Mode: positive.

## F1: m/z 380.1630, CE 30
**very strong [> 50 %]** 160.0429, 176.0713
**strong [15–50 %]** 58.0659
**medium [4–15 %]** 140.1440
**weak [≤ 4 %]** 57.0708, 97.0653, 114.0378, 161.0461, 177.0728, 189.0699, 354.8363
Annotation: C18H26N3O4S+ fits the precursor and fragments; [M+H]+ of C18H25N3O4S. Structure not assigned. tR 655 s.
Peak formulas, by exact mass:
  58.0659 = C3H8N+
  140.1440 = C9H18N+
  160.0429 = C6H10NO2S+
  176.0713 = C10H10NO2+

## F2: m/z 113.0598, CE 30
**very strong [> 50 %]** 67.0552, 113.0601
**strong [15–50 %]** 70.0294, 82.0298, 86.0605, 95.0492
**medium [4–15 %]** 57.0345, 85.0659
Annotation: C6H9O2+; most likely C6H8O2 as [M+H]+. No structure assigned. tR 670 s.
Candidates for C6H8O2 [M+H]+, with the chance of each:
  1,2-Cyclohexanedione, O=C1CCCCC1=O: 0.20
  3-Methyl-1,2-cyclopentanedione, CC1CCC(=O)C1=O: 0.06
  2-Cyclopentenecarboxylic acid, O=C(O)C1C=CCC1: 0.04
  none of these: 0.70
Peak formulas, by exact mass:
  57.0345 = C3H5O+
  67.0552 = C5H7+
  85.0659 = C5H9O+
  95.0492 = C6H7O+
  113.0601 = C6H9O2+ precursor

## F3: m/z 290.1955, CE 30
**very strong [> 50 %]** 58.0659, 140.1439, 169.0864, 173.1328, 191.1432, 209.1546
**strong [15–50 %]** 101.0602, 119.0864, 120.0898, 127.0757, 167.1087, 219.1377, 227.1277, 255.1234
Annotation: Composition C14H28NO5+; not identified further. tR 683 s.
Peak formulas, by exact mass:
  101.0602 = C5H9O2+
  119.0864 = C9H11+
  127.0757 = C7H11O2+
  173.1328 = C13H17+
  191.1432 = C13H19O+
  209.1546 = C13H21O2+
  219.1377 = C14H19O2+
  227.1277 = C12H19O4+

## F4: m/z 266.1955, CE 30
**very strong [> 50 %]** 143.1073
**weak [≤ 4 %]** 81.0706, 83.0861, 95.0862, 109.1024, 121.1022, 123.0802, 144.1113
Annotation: C12H28NO5+; most likely C12H24O5 as [M+NH4]+. No structure assigned. Likely class: Fatty Acyls. tR 709 s.
Candidates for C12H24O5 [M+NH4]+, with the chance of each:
  2-[2-(2-hydroxyethoxy)ethoxy]ethyl hexanoate, CCCCCC(=O)OCCOCCOCCO: 0.45
  none of these: 0.55
Peak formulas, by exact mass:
  143.1073 = C8H15O2+

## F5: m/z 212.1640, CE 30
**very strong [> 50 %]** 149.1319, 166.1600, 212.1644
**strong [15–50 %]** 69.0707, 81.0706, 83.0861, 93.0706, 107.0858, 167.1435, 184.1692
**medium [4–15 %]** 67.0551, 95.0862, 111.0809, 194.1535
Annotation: Composition C12H22NO2+; not identified further. tR 712 s.
Candidates, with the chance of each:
  azacyclotridecane-2,13-dione, O=C1CCCCCCCCCCC(=O)N1 as [M+H]+: 0.16
  12-amino-12-oxododecanoic acid, NC(=O)CCCCCCCCCCC(=O)O as [M+H-H2O]+ (in silico): 0.09
  none of these: 0.75
Peak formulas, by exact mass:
  67.0551 = C5H7+
  69.0707 = C5H9+
  81.0706 = C6H9+
  83.0861 = C6H11+
  93.0706 = C7H9+
  95.0862 = C7H11+
  107.0858 = C8H11+
  111.0809 = C7H11O+
  166.1600 = C11H20N+
  167.1435 = C11H19O+
  184.1692 = C11H22NO+
  212.1644 = C12H22NO2+ precursor

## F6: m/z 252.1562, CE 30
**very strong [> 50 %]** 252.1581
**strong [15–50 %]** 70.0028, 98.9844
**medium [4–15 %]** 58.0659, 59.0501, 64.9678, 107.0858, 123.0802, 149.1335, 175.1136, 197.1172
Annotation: Composition C12H23NNaO3+; not identified further. Another ion of the same compound would help confirm this. tR 713 s.
Peak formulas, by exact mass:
  58.0659 = C3H8N+
  59.0501 = C3H7O+
  107.0858 = C8H11+
  123.0802 = C8H11O+
  149.1335 = C11H17+
  197.1172 = C11H17O3+
  252.1581 = C12H23NNaO3+ precursor

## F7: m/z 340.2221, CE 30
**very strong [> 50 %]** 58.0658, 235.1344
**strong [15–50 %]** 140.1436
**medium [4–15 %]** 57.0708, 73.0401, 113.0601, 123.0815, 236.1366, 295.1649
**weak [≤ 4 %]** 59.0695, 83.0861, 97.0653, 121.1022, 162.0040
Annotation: Formula only (level 4): C17H29N3O4, [M+H]+. tR 719 s.
Peak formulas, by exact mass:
  57.0708 = C4H9+
  58.0658 = C3H8N+
  73.0401 = C2H5N2O+
  113.0601 = C6H9O2+
  123.0815 = C8H11O+
  140.1436 = C9H18N+
  235.1344 = C14H19O3+

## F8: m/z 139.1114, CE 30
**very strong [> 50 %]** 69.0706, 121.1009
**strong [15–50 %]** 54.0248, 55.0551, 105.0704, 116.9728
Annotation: C9H15O+; most likely C9H14O as [M+H]+. No structure assigned. tR 730 s.
Candidates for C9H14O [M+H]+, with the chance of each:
  2,4-Nonadienal, CCCCC=CC=CC=O: 0.49
  nona-4,5-dien-3-one, CCCC=C=CC(=O)CC: 0.04
  none of these: 0.47
Peak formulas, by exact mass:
  55.0551 = C4H7+
  69.0706 = C5H9+
  105.0704 = C8H9+
  121.1009 = C9H13+

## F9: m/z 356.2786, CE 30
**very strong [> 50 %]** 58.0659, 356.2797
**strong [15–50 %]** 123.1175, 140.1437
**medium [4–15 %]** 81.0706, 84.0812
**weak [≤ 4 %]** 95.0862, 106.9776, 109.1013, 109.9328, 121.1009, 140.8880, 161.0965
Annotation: C20H38NO4+; most likely C20H37NO4 as [M+H]+. No structure assigned. Likely class: Fatty Acyls. tR 731 s.
Candidates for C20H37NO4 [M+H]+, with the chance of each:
  COC(=O)CCCCCCCCC(=O)OC1CC(C)(C)NC(C)(C)C1 (in silico): 0.11
  CCC(C)(CC(C)(C)C(=O)OC)C(=O)OC1CC(C)(C)NC(C)(C)C1: 0.03
  none of these: 0.86
Peak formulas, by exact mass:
  58.0659 = C3H8N+
  81.0706 = C6H9+
  84.0812 = C5H10N+
  123.1175 = C9H15+
  140.1437 = C9H18N+
  356.2797 = C20H38NO4+ precursor

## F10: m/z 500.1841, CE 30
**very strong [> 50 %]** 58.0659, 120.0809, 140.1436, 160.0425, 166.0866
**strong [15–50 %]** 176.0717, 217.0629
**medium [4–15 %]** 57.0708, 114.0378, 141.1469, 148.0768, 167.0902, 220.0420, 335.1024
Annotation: C25H30N3O6S+; most likely C25H29N3O6S as [M+H]+. No structure assigned. Likely class: Carboxylic acids and derivatives. tR 732 s.
Candidates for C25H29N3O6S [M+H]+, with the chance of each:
  CC1(C)SC(C(NC(=O)Cc2ccccc2)C(=O)NC(Cc2ccccc2)C(=O)O)NC1C(=O)O (in silico): 0.23
  none of these: 0.77
Peak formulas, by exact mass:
  57.0708 = C4H9+
  58.0659 = C3H8N+
  114.0378 = C5H8NS+
  120.0809 = C8H10N+
  140.1436 = C9H18N+
  148.0768 = C9H10NO+
  160.0425 = C6H10NO2S+
  166.0866 = C9H12NO2+
  176.0717 = C10H10NO2+

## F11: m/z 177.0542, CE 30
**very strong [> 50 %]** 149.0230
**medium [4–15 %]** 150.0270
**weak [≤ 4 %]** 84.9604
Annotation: Composition C10H9O3+; not identified further. May be an in-source fragment. tR 736 s.
Peak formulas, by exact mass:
  149.0230 = C8H5O3+

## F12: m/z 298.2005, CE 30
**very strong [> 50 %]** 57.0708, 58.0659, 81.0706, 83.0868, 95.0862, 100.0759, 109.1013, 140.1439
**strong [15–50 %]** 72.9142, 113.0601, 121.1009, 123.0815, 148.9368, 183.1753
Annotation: Composition C16H28NO4+; not identified further. tR 754 s.
Candidates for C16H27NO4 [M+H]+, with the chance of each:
  (2,5-dioxopyrrolidin-1-yl) dodecanoate, CCCCCCCCCCCC(=O)ON1C(=O)CCC1=O: 0.40
  N-(2,5-dioxooxolan-3-yl)dodecanamide, CCCCCCCCCCCC(=O)NC1CC(=O)OC1=O: 0.03
  none of these: 0.57
Peak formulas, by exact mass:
  57.0708 = C4H9+
  58.0659 = C3H8N+
  81.0706 = C6H9+
  95.0862 = C7H11+
  100.0759 = C5H10NO+
  109.1013 = C8H13+
  113.0601 = C6H9O2+
  121.1009 = C9H13+
  123.0815 = C8H11O+
  140.1439 = C9H18N+
  183.1753 = C12H23O+

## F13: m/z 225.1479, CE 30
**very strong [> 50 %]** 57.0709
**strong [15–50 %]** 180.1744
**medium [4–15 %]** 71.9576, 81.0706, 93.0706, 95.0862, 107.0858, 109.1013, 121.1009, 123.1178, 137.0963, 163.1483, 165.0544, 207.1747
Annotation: C13H21O3+; most likely C13H20O3 as [M+H]+. No structure assigned. tR 764 s.
Peak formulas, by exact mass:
  57.0709 = C4H9+
  81.0706 = C6H9+
  93.0706 = C7H9+
  95.0862 = C7H11+
  107.0858 = C8H11+
  109.1013 = C8H13+
  121.1009 = C9H13+
  123.1178 = C9H15+
  137.0963 = C9H13O+
  163.1483 = C12H19+

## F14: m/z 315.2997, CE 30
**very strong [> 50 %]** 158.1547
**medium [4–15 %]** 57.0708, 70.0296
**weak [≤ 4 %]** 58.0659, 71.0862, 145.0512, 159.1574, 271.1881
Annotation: Composition C18H39N2O2+; not identified further. tR 768 s.
Peak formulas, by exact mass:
  57.0708 = C4H9+
  70.0296 = C3H4NO+
  158.1547 = C9H20NO+

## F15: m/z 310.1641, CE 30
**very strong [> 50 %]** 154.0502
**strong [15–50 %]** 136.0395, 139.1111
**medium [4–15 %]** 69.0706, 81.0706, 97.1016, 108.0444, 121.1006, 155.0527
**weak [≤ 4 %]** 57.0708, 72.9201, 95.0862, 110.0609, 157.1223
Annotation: Composition C16H24NO5+; not identified further. Likely class: Benzene and substituted derivatives. tR 790 s.
Peak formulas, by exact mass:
  69.0706 = C5H9+
  81.0706 = C6H9+
  97.1016 = C7H13+
  108.0444 = C6H6NO+
  121.1006 = C9H13+
  136.0395 = C7H6NO2+
  154.0502 = C7H8NO3+

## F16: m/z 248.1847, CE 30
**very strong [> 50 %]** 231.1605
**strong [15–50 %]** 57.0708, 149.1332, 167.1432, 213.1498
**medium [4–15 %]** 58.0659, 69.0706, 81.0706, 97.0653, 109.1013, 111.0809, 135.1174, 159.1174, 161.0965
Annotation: Composition C12H26NO4+; not identified further. Likely class: Fatty Acyls. tR 797 s.
Peak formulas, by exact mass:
  57.0708 = C4H9+
  69.0706 = C5H9+
  81.0706 = C6H9+
  97.0653 = C6H9O+
  109.1013 = C8H13+
  111.0809 = C7H11O+
  135.1174 = C10H15+
  149.1332 = C11H17+
  159.1174 = C12H15+
  167.1432 = C11H19O+
  213.1498 = C12H21O3+
  231.1605 = C12H23O4+

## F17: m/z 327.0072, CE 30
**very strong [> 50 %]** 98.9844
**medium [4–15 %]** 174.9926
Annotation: Composition C9H19Cl3O4P+; not identified further. Likely class: Organic phosphoric acids and derivatives. tR 803 s.
Candidates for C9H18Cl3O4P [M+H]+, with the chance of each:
  Tris(1-chloro-2-propyl)phosphate, CC(CCl)OP(=O)(OC(C)CCl)OC(C)CCl: 0.28
  bis(1-chloropropan-2-yl) 2-chloropropyl phosphate, CC(Cl)COP(=O)(OC(C)CCl)OC(C)CCl: 0.05
  Tris(2-chloropropyl) phosphate, CC(Cl)COP(=O)(OCC(C)Cl)OCC(C)Cl: 0.04
  none of these: 0.63

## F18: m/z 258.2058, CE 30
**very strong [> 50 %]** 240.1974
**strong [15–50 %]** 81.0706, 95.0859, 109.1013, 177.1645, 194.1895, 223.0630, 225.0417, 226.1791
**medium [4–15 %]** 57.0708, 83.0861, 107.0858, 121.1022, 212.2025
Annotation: C14H28NO3+; most likely C14H27NO3 as [M+H]+. No structure assigned. Likely class: Fatty Acyls. tR 823 s.
Candidates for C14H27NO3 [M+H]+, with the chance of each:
  14-amino-14-oxotetradecanoic acid, NC(=O)CCCCCCCCCCCCC(=O)O (in silico): 0.16
  none of these: 0.84
Peak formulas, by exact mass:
  57.0708 = C4H9+
  81.0706 = C6H9+
  83.0861 = C6H11+
  95.0859 = C7H11+
  107.0858 = C8H11+
  109.1013 = C8H13+
  121.1022 = C9H13+
  177.1645 = C13H21+
  212.2025 = C13H26NO+
  240.1974 = C14H26NO2+

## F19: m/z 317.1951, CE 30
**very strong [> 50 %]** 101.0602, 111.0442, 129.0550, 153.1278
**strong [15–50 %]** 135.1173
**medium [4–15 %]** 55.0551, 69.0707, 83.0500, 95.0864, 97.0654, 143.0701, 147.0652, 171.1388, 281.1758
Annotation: C16H29O6+; most likely C16H28O6 as [M+H]+. No structure assigned. tR 828 s.
Peak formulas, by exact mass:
  55.0551 = C4H7+
  69.0707 = C5H9+
  83.0500 = C5H7O+
  95.0864 = C7H11+
  97.0654 = C6H9O+
  101.0602 = C5H9O2+
  111.0442 = C6H7O2+
  129.0550 = C6H9O3+
  135.1173 = C10H15+
  143.0701 = C7H11O3+
  147.0652 = C6H11O4+
  153.1278 = C10H17O+
  171.1388 = C10H19O2+
  281.1758 = C16H25O4+

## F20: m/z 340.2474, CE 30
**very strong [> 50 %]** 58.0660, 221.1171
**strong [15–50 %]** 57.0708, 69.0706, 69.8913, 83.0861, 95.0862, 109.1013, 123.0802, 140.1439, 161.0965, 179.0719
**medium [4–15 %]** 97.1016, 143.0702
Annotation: Composition C19H34NO4+; not identified further. tR 830 s.
Peak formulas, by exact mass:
  57.0708 = C4H9+
  69.0706 = C5H9+
  83.0861 = C6H11+
  95.0862 = C7H11+
  97.1016 = C7H13+
  109.1013 = C8H13+
  123.0802 = C8H11O+
  143.0702 = C7H11O3+
  161.0965 = C11H13O+

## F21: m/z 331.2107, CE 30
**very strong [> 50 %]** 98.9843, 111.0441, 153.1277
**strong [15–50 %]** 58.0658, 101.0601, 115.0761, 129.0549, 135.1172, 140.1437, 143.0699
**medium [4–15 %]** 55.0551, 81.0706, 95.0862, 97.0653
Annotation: C17H31O6+; most likely C17H30O6 as [M+H]+. No structure assigned. Likely class: Fatty Acyls. tR 830 s.
Peak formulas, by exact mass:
  55.0551 = C4H7+
  81.0706 = C6H9+
  95.0862 = C7H11+
  97.0653 = C6H9O+
  101.0601 = C5H9O2+
  111.0441 = C6H7O2+
  115.0761 = C6H11O2+
  129.0549 = C6H9O3+
  135.1172 = C10H15+
  143.0699 = C7H11O3+
  153.1277 = C10H17O+

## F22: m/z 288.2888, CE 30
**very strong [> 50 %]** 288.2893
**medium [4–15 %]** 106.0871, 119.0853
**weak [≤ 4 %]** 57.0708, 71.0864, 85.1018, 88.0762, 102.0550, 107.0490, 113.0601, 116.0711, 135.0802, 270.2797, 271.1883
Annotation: Composition C17H38NO2+; not identified further. tR 843 s.
Peak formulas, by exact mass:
  57.0708 = C4H9+
  71.0864 = C5H11+
  85.1018 = C6H13+
  88.0762 = C4H10NO+
  106.0871 = C4H12NO2+
  270.2797 = C17H36NO+
  288.2893 = C17H38NO2+ precursor

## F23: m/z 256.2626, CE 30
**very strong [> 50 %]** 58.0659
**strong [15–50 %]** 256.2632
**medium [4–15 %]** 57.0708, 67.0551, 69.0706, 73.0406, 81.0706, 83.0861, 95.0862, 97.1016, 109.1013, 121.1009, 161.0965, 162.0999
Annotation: Composition C16H34NO+; not identified further. tR 850 s.
Peak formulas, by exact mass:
  57.0708 = C4H9+
  67.0551 = C5H7+
  69.0706 = C5H9+
  81.0706 = C6H9+
  83.0861 = C6H11+
  95.0862 = C7H11+
  97.1016 = C7H13+
  109.1013 = C8H13+
  121.1009 = C9H13+
  256.2632 = C16H34NO+ precursor

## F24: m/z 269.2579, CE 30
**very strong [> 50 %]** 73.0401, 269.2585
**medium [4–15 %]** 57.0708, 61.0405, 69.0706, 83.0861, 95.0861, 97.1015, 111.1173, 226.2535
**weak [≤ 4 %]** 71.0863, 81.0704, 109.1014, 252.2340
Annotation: C16H33N2O+; most likely C16H32N2O as [M+H]+. No structure assigned. tR 850 s.
Peak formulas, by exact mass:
  57.0708 = C4H9+
  69.0706 = C5H9+
  73.0401 = C2H5N2O+
  83.0861 = C6H11+
  95.0861 = C7H11+
  97.1015 = C7H13+
  111.1173 = C8H15+
  226.2535 = C15H32N+
  269.2585 = C16H33N2O+ precursor

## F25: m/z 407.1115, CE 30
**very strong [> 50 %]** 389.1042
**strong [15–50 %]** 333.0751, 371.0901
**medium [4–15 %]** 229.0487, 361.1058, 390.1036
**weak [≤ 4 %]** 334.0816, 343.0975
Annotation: C23H19O7+; most likely C23H18O7 as [M+H]+. No structure assigned. Likely class: Benzene and substituted derivatives. tR 852 s.
Candidates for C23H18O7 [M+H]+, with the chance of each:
  O=C(O)CCC(=O)c1ccc(Oc2ccc(Oc3ccc(C(=O)O)cc3)cc2)cc1 (in silico): 0.19
  none of these: 0.81
Peak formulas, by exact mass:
  389.1042 = C23H17O6+

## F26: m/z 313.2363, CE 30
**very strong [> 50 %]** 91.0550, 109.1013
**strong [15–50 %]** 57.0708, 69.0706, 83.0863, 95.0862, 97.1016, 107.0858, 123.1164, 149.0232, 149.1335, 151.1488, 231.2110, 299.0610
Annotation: Composition C18H33O4+; not identified further. tR 853 s.
Peak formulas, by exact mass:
  57.0708 = C4H9+
  69.0706 = C5H9+
  83.0863 = C6H11+
  91.0550 = C7H7+
  95.0862 = C7H11+
  97.1016 = C7H13+
  107.0858 = C8H11+
  109.1013 = C8H13+
  123.1164 = C9H15+
  149.1335 = C11H17+
  151.1488 = C11H19+
  231.2110 = C17H27+

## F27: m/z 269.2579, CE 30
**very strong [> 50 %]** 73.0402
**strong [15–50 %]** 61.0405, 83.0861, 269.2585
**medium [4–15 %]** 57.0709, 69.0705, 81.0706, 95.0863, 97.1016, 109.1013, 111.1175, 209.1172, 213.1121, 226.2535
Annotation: C16H33N2O+; most likely C16H32N2O as [M+H]+. No structure assigned. tR 871 s.
Peak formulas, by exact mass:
  57.0709 = C4H9+
  69.0705 = C5H9+
  73.0402 = C2H5N2O+
  81.0706 = C6H9+
  83.0861 = C6H11+
  95.0863 = C7H11+
  97.1016 = C7H13+
  109.1013 = C8H13+
  111.1175 = C8H15+
  226.2535 = C15H32N+
  269.2585 = C16H33N2O+ precursor

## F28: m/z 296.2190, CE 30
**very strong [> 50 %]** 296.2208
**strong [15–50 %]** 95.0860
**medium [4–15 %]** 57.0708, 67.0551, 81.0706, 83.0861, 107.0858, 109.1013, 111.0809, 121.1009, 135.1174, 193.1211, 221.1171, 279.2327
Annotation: Composition C15H31NNaO3+; not identified further. Another ion of the same compound would help confirm this. tR 879 s.
Peak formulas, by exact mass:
  57.0708 = C4H9+
  67.0551 = C5H7+
  81.0706 = C6H9+
  83.0861 = C6H11+
  95.0860 = C7H11+
  107.0858 = C8H11+
  109.1013 = C8H13+
  111.0809 = C7H11O+
  121.1009 = C9H13+
  135.1174 = C10H15+
  193.1211 = C10H18NaO2+
  296.2208 = C15H31NNaO3+ precursor

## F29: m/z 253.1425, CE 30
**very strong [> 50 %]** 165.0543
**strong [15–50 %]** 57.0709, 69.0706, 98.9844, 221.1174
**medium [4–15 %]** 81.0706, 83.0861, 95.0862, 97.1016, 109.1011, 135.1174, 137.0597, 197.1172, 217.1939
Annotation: C14H21O4+; most likely C14H20O4 as [M+H]+. No structure assigned. tR 896 s.
Peak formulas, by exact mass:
  57.0709 = C4H9+
  69.0706 = C5H9+
  81.0706 = C6H9+
  83.0861 = C6H11+
  95.0862 = C7H11+
  97.1016 = C7H13+
  109.1011 = C8H13+
  135.1174 = C10H15+
  137.0597 = C8H9O2+
  165.0543 = C9H9O3+
  197.1172 = C11H17O3+
  221.1174 = C13H17O3+

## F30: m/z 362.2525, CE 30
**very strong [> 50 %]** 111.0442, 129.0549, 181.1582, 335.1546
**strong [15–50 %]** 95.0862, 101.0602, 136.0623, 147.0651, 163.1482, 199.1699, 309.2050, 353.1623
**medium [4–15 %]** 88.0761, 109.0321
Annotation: C18H36NO6+; most likely C18H32O6 as [M+NH4]+. No structure assigned. Likely class: Fatty Acyls. tR 908 s.
Candidates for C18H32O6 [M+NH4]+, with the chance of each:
  O=C(O)CCCCCCCCCCCOC(=O)CCCCC(=O)O (in silico): 0.09
  CCCCCCCCCCC(OC(=O)CCCCC(=O)O)C(=O)O (in silico): 0.03
  none of these: 0.88
Peak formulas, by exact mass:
  95.0862 = C7H11+
  101.0602 = C5H9O2+
  111.0442 = C6H7O2+
  129.0549 = C6H9O3+
  147.0651 = C6H11O4+
  163.1482 = C12H19+
  199.1699 = C12H23O2+

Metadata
Source: Homo sapiens
Acquired on: Agilent 6545 QTOF
Preparation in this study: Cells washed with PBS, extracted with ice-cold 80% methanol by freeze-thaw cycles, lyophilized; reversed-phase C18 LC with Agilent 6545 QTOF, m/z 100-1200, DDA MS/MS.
Extract: 80% methanol
Genotype: KDM2B knockdown (shKDM2B)
Strain: MDA-MB-231
Material: breast cancer cells
This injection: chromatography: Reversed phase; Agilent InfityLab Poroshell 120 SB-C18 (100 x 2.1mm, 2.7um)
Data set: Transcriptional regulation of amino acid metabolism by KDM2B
